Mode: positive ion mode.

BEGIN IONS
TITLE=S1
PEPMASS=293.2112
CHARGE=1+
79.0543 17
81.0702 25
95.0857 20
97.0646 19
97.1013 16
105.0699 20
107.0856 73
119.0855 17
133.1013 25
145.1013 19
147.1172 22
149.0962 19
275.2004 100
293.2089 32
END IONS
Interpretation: Composition C18H29O3+; not identified further. Likely class: Fatty Acyls. Observed at 250 s.
Annotated peaks: 293.2089 C18H29O3+ (precursor) | 275.2004 C18H27O2+ loss of H2O | 149.0962 C10H13O+ | 147.1172 C11H15+ | 145.1013 C11H13+ | 133.1013 C10H13+ | 119.0855 C9H11+ | 107.0856 C8H11+ | 105.0699 C8H9+ | 97.1013 C7H13+ | 97.0646 C6H9O+ | 95.0857 C7H11+ | 81.0702 C6H9+ | 79.0543 C6H7+

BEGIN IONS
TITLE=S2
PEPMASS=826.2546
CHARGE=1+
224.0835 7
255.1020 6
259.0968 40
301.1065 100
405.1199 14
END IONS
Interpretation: Not annotated. Observed at 228 s.

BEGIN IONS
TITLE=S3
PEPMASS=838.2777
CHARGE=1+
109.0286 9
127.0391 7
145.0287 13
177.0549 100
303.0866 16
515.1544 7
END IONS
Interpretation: [M+NH4]+ of C38H44O20: Smiglaside C (Not validated), COc1cc(C=CC(=O)OCC2OC(CO)(OC3OC(COC(C)=O)C(OC(C)=O)C(O)C3OC(C)=O)C(OC(=O)C=Cc3ccc(O)c(OC)c3)C2O)ccc1O, or an isomer much like it. Likely class: Carboxylic acids and derivatives. Observed at 224 s.
Possible structures for C38H44O20 [M+NH4]+ (probability): 35% Smiglaside C (Not validated), COc1cc(C=CC(=O)OCC2OC(CO)(OC3OC(COC(C)=O)C(OC(C)=O)C(O)C3OC(C)=O)C(OC(=O)C=Cc3ccc(O)c(OC)c3)C2O)ccc1O | 3% COc1cc(C=CC(=O)OCC2OC(COC(C)=O)(OC3OC(COC(C)=O)C(O)C(O)C3O)C(OC(=O)C=Cc3ccc(O)c(OC)c3)C2OC(C)=O)ccc1O | 62% none of these
Annotated peaks: 515.1544 C26H27O11+ | 303.0866 C16H15O6+ | 177.0549 C10H9O3+ | 145.0287 C9H5O2+ | 127.0391 C6H7O3+ | 109.0286 C6H5O2+

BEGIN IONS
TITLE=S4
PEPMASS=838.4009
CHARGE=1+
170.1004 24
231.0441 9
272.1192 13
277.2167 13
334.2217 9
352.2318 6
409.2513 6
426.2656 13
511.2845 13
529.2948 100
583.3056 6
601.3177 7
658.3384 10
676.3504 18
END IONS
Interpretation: Not annotated. Observed at 213 s.

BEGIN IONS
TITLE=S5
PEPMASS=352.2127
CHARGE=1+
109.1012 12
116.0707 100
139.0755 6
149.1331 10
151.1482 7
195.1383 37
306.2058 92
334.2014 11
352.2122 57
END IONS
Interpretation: Likely formula C19H29NO5 ([M+H]+, ion C19H30NO5+). Likely class: Carboxylic acids and derivatives. Observed at 246 s.
Annotated peaks: 352.2122 C19H30NO5+ (precursor) | 334.2014 C19H28NO4+ loss of H2O | 306.2058 C18H28NO3+ loss of CH2O2 | 195.1383 C12H19O2+ | 151.1482 C11H19+ | 149.1331 C11H17+ | 139.0755 C8H11O2+ | 116.0707 C5H10NO2+ | 109.1012 C8H13+

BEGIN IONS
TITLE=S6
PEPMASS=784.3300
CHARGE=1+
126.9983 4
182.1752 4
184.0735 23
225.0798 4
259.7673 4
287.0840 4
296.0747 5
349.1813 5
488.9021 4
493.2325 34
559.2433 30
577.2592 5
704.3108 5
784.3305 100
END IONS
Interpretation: Not annotated. Observed at 229 s.

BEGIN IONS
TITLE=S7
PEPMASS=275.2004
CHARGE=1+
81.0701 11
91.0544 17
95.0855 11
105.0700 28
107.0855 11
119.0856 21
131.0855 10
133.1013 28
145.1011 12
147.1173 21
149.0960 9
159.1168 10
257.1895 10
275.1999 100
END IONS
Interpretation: Composition C18H27O2+; not identified further. Likely class: Fatty Acyls. Possibly formed in the source. Observed at 249 s.
Annotated peaks: 275.1999 C18H27O2+ (precursor) | 257.1895 C18H25O+ loss of H2O | 159.1168 C12H15+ | 149.0960 C10H13O+ | 147.1173 C11H15+ | 145.1011 C11H13+ | 133.1013 C10H13+ | 131.0855 C10H11+ | 119.0856 C9H11+ | 107.0855 C8H11+ | 105.0700 C8H9+ | 95.0855 C7H11+ | 91.0544 C7H7+ | 81.0701 C6H9+

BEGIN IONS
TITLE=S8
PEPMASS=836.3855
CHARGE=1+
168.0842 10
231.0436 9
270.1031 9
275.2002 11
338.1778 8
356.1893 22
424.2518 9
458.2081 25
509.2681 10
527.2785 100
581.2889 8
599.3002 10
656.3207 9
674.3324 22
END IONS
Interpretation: No confident match or formula. Observed at 205 s.

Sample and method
Species: Zea mays, Bacillus subtilis
Mass spectrometer: Q-Exactive
Preparation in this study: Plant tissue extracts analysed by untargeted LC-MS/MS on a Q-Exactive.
Sample: material: sprout; time: time point T4
Project: Corn Time Laps II
Accession: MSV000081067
